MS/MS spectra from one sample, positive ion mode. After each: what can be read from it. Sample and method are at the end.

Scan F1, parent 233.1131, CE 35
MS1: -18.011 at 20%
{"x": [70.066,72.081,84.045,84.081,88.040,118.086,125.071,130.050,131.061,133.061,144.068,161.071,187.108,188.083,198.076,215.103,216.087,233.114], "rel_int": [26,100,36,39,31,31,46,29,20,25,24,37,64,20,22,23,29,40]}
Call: C9H17N2O5+; most likely C9H16N2O5 as [M+H]+. No structure assigned. Estimated probability 0.95. tR 6.7 min.
Candidates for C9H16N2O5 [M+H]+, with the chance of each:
0.07 Aspartyl-Valine, CC(C)C(NC(=O)C(N)CC(=O)O)C(=O)O
0.04 CC(C)C(NC(=O)CC(N)C(=O)O)C(=O)O
0.89 something else

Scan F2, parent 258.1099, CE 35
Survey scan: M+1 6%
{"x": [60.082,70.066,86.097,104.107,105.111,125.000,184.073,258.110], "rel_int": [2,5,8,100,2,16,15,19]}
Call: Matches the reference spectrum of Glycero-3-phosphocholine. Formula C8H20NO6P, ion [M+H]+, structure C[N+](C)(C)CCOP(=O)([O-])OCC(O)CO. A positional isomer or stereoisomer could give the same spectrum. tR 6.7 min.

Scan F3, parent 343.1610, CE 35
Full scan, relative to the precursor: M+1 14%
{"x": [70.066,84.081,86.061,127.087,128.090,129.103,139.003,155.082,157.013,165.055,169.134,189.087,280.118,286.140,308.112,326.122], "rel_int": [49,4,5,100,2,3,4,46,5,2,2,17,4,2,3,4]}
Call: Assigned ions: 189.087 C7H13N2O4+, 155.082 C7H11N2O2+, 127.087 C6H11N2O+, 70.066 C4H8N+. C14H23N4O6+; most likely C14H22N4O6 as [M+H]+. No structure assigned. Estimated probability 0.99. tR 6.7 min.
Candidates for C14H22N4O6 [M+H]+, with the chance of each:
0.20 NCC(=O)N1CCCC1C(=O)N1CC(O)CC1C(=O)NCC(=O)O (in silico)
0.80 something else

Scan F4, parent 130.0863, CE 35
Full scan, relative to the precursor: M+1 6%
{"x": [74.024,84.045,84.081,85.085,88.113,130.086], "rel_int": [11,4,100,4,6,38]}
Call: Ion formula C6H12NO2+; adduct and structure open. Estimated probability 1.00. tR 6.7 min.

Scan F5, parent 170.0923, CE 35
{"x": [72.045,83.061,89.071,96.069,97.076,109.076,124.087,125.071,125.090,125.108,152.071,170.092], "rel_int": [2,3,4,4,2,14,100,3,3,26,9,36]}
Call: Assigned ions: 124.087 C6H10N3+, 109.076 C6H9N2+, 89.071 C3H9N2O+. C7H11N3O2, [M+H]+: 1-Methyl-L-histidine or an isomer (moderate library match). Cn1cnc(CC(N)C(=O)O)c1 Could also be 3-methylhistidine (Cn1cncc1CC(N)C(=O)O). tR 6.7 min.

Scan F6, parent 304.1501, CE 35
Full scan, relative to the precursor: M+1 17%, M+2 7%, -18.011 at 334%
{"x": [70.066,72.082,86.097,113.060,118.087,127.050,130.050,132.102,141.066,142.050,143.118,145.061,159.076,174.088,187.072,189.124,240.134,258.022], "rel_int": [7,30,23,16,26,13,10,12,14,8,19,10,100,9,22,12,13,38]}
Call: Peaks explained: 159.076 C6H11N2O3+, 118.087 C5H12NO2+, 72.082 C4H10N+. C12H22N3O6+; most likely C12H21N3O6 as [M+H]+. No structure assigned. Estimated probability 0.98. tR 6.7 min.

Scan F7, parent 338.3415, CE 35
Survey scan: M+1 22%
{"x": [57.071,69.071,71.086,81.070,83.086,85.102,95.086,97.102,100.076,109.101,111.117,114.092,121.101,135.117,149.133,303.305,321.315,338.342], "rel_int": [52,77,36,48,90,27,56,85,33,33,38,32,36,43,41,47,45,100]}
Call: Ion formula C22H44NO+; adduct and structure open. Estimated probability 1.00. tR 6.7 min.

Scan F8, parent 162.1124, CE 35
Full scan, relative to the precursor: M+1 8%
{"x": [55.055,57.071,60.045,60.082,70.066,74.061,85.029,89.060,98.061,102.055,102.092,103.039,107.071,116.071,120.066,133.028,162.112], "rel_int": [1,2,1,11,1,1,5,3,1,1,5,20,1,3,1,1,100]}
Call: Ion formula C7H16NO3+; adduct and structure open. Estimated probability 1.00. tR 6.7 min.

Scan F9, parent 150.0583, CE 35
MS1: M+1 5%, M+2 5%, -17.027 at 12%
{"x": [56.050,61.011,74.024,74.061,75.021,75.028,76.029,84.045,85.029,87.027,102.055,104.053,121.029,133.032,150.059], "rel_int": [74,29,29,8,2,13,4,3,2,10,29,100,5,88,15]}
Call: Putatively Methionine (C5H11NO2S, [M+H]+): CSCCC(N)C(=O)O A positional isomer or stereoisomer could give the same spectrum. tR 6.7 min.

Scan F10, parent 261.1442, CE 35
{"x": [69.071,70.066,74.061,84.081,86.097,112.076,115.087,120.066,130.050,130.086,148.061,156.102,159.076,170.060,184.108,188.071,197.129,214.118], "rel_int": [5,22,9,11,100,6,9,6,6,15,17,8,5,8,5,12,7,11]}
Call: Fragment formulas: 148.061 C5H10NO4+, 130.086 C6H12NO2+, 86.097 C5H12N+, 70.066 C4H8N+. C11H21N2O5+; most likely C11H20N2O5 as [M+H]+. No structure assigned. Class: Carboxylic acids and derivatives. Estimated probability 0.99. tR 6.7 min.
Candidates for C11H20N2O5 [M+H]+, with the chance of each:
0.22 Leu-Glu, CC(C)CC(N)C(=O)NC(CCC(=O)O)C(=O)O
0.05 Isoleucylglutamate, CCC(C)C(N)C(=O)NC(CCC(=O)O)C(=O)O
0.73 something else

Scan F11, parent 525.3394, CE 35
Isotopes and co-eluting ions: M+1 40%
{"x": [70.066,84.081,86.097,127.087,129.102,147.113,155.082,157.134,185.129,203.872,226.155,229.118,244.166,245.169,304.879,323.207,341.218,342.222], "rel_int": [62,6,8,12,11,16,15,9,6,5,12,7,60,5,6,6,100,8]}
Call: C25H45N6O6+; most likely C25H44N6O6 as [M+H]+. No structure assigned. Class: Polypeptides. Estimated probability 0.95. tR 6.7 min.
Candidates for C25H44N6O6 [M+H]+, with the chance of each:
0.15 CCC(C)C(NC(=O)C(C)N)C(=O)N1CCCC1C(=O)N1CCCC1C(=O)NC(CCCCN)C(=O)O (in silico)
0.09 CC(C)CC(NC(=O)C(C)N)C(=O)N1CCCC1C(=O)N1CCCC1C(=O)NC(CCCCN)C(=O)O (in silico)
0.76 something else

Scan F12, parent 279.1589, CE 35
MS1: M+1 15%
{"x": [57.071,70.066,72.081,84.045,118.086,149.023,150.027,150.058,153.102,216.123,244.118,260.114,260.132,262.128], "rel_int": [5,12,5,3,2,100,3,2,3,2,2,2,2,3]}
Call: Not annotated. tR 6.8 min.

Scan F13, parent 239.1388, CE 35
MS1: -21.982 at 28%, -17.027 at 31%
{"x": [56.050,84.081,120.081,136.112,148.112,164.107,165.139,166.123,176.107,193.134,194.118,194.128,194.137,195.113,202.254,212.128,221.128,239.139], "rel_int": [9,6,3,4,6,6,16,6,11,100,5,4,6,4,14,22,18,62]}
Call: Ion formula C12H19N2O3+; adduct and structure open. Estimated probability 0.98. tR 6.8 min.
Candidates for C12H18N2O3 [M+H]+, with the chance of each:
0.04 O=C(O)C1C2CNCC(C2)C2CCCC(=O)N21
0.04 2-amino-6-(2-formyl-5-methylpyrrol-1-yl)hexanoic acid, Cc1ccc(C=O)n1CCCCC(N)C(=O)O (in silico)
0.03 O=C(O)C1CC2(CN1)CC1(CCCC1)NC2=O
0.89 something else

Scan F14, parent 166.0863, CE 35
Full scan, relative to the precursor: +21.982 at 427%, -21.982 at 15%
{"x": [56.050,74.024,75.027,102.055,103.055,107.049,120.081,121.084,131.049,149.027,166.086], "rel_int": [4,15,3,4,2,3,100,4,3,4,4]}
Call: Ion formula C9H12NO2+; adduct and structure open. Class: Carboxylic acids and derivatives. Estimated probability 1.00. tR 6.8 min.

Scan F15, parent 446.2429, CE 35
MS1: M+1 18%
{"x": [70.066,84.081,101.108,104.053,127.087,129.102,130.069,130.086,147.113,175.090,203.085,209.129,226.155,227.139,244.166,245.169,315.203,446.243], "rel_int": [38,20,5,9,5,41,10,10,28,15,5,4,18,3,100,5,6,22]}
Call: Fragments: 244.166 C11H22N3O3+, 147.113 C6H15N2O2+, 129.102 C6H13N2O+, 70.066 C4H8N+. C19H36N5O5S+; most likely C19H35N5O5S as [M+H]+. No structure assigned. Estimated probability 0.99. tR 6.8 min.
Candidates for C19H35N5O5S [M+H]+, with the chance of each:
0.23 CSCCC(N)C(=O)NC(C)C(=O)N1CCCC1C(=O)NC(CCCCN)C(=O)O (in silico)
0.77 something else

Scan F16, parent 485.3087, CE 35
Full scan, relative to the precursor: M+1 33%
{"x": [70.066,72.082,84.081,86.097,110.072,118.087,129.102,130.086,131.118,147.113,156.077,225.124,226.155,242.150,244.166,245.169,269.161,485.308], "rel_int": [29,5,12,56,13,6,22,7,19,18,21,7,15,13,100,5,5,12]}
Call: C22H41N6O6+; most likely C22H40N6O6 as [M+H]+. No structure assigned. Estimated probability 0.98. tR 6.8 min.
Candidates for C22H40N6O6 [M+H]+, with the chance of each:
0.16 CC(C)CC(N)C(=O)NC(CCC(N)=O)C(=O)N1CCCC1C(=O)NC(CCCCN)C(=O)O (in silico)
0.05 CCC(C)C(N)C(=O)NC(CCC(N)=O)C(=O)N1CCCC1C(=O)NC(CCCCN)C(=O)O (in silico)
0.79 something else

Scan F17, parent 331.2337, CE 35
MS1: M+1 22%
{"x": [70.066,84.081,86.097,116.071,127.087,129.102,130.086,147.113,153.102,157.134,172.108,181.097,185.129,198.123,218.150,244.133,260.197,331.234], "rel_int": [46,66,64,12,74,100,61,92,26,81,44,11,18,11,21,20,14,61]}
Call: Level 3: related to the [M+H]+ ion of isoleucylisoleucyllysine, CCC(C)C(N)C(=O)NC(C(=O)NC(CCCCN)C(=O)O)C(C)CC, with -C3H6 (-42.0470 Da). 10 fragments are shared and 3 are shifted. Likely C15H30N4O4, observed as [M+H]+. The scaffold is a hypothesis. tR 6.8 min.

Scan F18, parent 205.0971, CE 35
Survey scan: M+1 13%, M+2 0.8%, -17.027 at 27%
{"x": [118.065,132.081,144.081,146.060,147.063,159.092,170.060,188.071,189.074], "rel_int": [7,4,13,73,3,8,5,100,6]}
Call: Losses: H3N (ammonia) to 188.071. Tryptophan, C11H12N2O2, [M+H]+, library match (level 2). SMILES NC(Cc1c[nH]c2ccccc12)C(=O)O The spectrum does not separate it from O=C(O)CNCc1c[nH]c2ccccc12. tR 6.8 min.

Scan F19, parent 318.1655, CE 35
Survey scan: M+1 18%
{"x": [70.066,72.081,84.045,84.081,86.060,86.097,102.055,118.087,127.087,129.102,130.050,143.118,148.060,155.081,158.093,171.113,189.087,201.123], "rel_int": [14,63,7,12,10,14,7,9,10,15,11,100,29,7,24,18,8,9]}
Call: C13H24N3O6+; most likely C13H23N3O6 as [M+H]+. No structure assigned. Class: Polypeptides. Estimated probability 0.99. tR 6.8 min.
Candidates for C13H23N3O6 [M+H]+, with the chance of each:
0.11 Ala-Val-Glu, CC(N)C(=O)NC(C(=O)NC(CCC(=O)O)C(=O)O)C(C)C
0.89 something else

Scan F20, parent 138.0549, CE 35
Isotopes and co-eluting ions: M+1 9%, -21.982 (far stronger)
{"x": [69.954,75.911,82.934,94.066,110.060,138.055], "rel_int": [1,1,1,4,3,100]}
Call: Fragment formulas: 110.060 C6H8NO+, 94.066 C6H8N+. Ion formula C7H8NO2+; adduct and structure open. Estimated probability 1.00. tR 6.8 min.

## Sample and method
Organism or sample type: Bacteroides fragilis
MS platform: Thermo Q-Exactive HF
Preparation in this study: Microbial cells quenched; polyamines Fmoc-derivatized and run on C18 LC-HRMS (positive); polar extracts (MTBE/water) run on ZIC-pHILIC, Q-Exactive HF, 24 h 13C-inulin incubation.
Treatment: 13C-labelled inulin tracer
Time: 24 h
Material: microbial cells
Method: HILIC-HRMS
Strain: ATCC 25285
Title: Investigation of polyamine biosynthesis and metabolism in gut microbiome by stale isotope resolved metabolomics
